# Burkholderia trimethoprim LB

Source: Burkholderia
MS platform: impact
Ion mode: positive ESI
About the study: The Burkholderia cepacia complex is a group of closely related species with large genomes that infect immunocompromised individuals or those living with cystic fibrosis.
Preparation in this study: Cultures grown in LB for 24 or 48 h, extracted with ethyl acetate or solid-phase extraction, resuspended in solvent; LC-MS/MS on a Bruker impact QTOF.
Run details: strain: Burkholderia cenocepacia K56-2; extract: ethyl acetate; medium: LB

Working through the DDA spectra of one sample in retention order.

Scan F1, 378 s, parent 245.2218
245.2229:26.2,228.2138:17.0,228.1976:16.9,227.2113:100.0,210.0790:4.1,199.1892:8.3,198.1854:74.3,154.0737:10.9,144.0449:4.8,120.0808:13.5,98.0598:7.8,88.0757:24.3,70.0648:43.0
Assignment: Tentative composition C13H29N2O2+. Confidence 0.85.

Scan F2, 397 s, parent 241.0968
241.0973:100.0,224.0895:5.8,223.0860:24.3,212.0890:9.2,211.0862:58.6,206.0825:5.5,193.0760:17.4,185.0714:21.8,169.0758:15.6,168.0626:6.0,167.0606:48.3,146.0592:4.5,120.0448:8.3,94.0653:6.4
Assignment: Assigned ions: 223.0860 C14H11N2O+, 211.0862 C13H11N2O+, 193.0760 C13H9N2+, 185.0714 C11H9N2O+, 169.0758 C11H9N2+, 167.0606 C11H7N2+. Ion C14H13N2O2+, likely [M+H]+ of C14H12N2O2; structure open. Confidence 0.98.
Structure candidates for C14H12N2O2 [M+H]+, most likely first: 3-hydroxy-1-(9H-pyrido[3,4-b]indol-1-yl)propan-1-one, O=C(CCO)c1nccc2c1[nH]c1ccccc12 (in silico), p=0.19; something else, p=0.81

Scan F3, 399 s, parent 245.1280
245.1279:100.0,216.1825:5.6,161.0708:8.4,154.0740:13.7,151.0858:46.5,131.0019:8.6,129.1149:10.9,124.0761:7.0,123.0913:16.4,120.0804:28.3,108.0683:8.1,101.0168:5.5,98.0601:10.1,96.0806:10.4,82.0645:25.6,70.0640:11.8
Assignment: Main product ions: 151.0858 C8H11N2O+, 120.0804 C8H10N+. The ion is C14H17N2O2+. Class: Carboxylic acids and derivatives. Confidence 1.00.
Structure candidates for C14H16N2O2 [M+H]+, most likely first: cyclo(L-Phe-D-Pro), O=C1NC(Cc2ccccc2)C(=O)N2CCCC12, p=0.44; something else, p=0.56

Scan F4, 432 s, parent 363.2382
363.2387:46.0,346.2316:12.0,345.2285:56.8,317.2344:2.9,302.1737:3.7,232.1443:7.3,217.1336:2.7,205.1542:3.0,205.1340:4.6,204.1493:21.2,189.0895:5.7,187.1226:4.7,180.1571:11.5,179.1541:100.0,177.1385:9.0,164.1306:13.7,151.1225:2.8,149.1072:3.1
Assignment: Main product ions: 345.2285 C19H29N4O2+, 179.1541 C11H19N2+. Tentative composition C19H31N4O3+. Confidence 0.66.

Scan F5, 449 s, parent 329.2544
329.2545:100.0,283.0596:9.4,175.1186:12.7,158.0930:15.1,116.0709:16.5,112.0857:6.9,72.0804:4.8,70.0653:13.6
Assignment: Fragments: 175.1186 C6H15N4O2+, 158.0930 C6H12N3O2+, 116.0709 C5H10NO2+, 72.0804 C4H10N+, 70.0653 C4H8N+. Ion C16H33N4O3+, likely [M+H]+ of C16H32N4O3; structure open. Class: Carboxylic acids and derivatives. Confidence 0.97.
Structure candidates for C16H32N4O3 [M+H]+, most likely first: CCCCCCCCCC(=O)OC(=O)C(N)CCCN=C(N)N, p=0.10; something else, p=0.90

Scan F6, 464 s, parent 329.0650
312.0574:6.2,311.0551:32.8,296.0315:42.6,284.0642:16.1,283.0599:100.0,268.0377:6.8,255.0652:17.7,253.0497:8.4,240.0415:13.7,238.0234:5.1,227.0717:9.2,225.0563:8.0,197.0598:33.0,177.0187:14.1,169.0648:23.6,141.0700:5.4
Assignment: Assigned ions: 311.0551 C17H11O6+, 283.0599 C16H11O5+, 197.0598 C13H9O2+, 169.0648 C12H9O+. The ion is C17H13O7+. Confidence 1.00.

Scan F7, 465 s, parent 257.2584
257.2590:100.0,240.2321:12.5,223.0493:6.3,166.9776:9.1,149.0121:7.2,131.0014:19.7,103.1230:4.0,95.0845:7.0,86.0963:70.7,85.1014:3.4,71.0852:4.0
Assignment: Main product ions: 240.2321 C15H30NO+, 103.1230 C5H15N2+, 95.0845 C7H11+, 86.0963 C5H12N+, 85.1014 C6H13+, 71.0852 C5H11+. Ion C15H33N2O+, likely [M+H]+ of C15H32N2O; structure open. Class: Fatty Acyls. Confidence 0.95.
Structure candidates for C15H32N2O [M+H]+, most likely first: N-(5-aminopentyl)decanamide, CCCCCCCCCC(=O)NCCCCCN (in silico), p=0.18; something else, p=0.82

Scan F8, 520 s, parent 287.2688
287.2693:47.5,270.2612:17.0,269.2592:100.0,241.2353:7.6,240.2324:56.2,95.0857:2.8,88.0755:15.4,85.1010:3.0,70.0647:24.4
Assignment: Peaks explained: 269.2592 C16H33N2O+, 240.2324 C15H30NO+, 88.0755 C4H10NO+, 70.0647 C4H8N+. Ion C16H35N2O2+, likely [M+H]+ of C16H34N2O2; structure open. Confidence 0.93.
Structure candidates for C16H34N2O2 [M+H]+, most likely first: N-[3-[hydroxy(methyl)amino]propyl]dodecanamide, CCCCCCCCCCCC(=O)NCCCN(C)O, p=0.11; something else, p=0.89

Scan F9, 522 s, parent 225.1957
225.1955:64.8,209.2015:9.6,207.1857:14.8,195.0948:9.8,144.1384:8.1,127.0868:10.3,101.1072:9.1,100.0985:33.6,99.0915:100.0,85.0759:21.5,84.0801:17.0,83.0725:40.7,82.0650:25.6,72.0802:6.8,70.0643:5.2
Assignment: Fragment formulas: 99.0915 C5H11N2+, 82.0650 C5H8N+. The ion is C13H25N2O+. Confidence 0.98.

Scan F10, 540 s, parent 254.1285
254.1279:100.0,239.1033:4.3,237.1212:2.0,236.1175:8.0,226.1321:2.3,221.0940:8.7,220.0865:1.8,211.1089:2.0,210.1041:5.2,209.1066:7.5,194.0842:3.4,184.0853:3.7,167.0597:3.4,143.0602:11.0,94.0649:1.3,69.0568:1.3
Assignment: Fragments: 236.1175 C15H14N3+, 209.1066 C14H13N2+, 143.0602 C9H7N2+. Ion C15H16N3O+, likely [M+H]+ of C15H15N3O; structure open. Confidence 0.90.

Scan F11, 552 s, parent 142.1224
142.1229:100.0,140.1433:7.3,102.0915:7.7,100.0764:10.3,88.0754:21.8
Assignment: Assigned ions: 102.0915 C5H12NO+, 100.0764 C5H10NO+, 88.0754 C4H10NO+. Ion C8H16NO+, likely [M+H]+ of C8H15NO; structure open. Confidence 0.93.
Structure candidates for C8H15NO [M+H]+, most likely first: N-(cyclopropylmethyl)butanamide, CCCC(=O)NCC1CC1, p=0.26; N-(cyclopropylmethyl)-2-methylpropanamide, CC(C)C(=O)NCC1CC1, p=0.15; 4-(cyclopropylmethyl)morpholine, C1CN(CC2CC2)CCO1, p=0.05; something else, p=0.54

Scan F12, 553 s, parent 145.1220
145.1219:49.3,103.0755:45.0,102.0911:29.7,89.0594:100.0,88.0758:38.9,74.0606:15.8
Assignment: Ion C8H17O2+, likely [M+H]+ of C8H16O2; structure open. Confidence 0.99.
Structure candidates for C8H16O2 [M+H]+, most likely first: octanoate, CCCCCCCC(=O)O, p=0.45; Methyl heptanoate, CCCCCCC(=O)OC, p=0.19; 6-Methylheptanoic acid, CC(C)CCCCC(=O)O, p=0.05; 3R-Methylheptanoic acid, CCCCC(C)CC(=O)O, p=0.04; 5-Methylheptanoic acid, CCC(C)CCCC(=O)O, p=0.04; something else, p=0.23
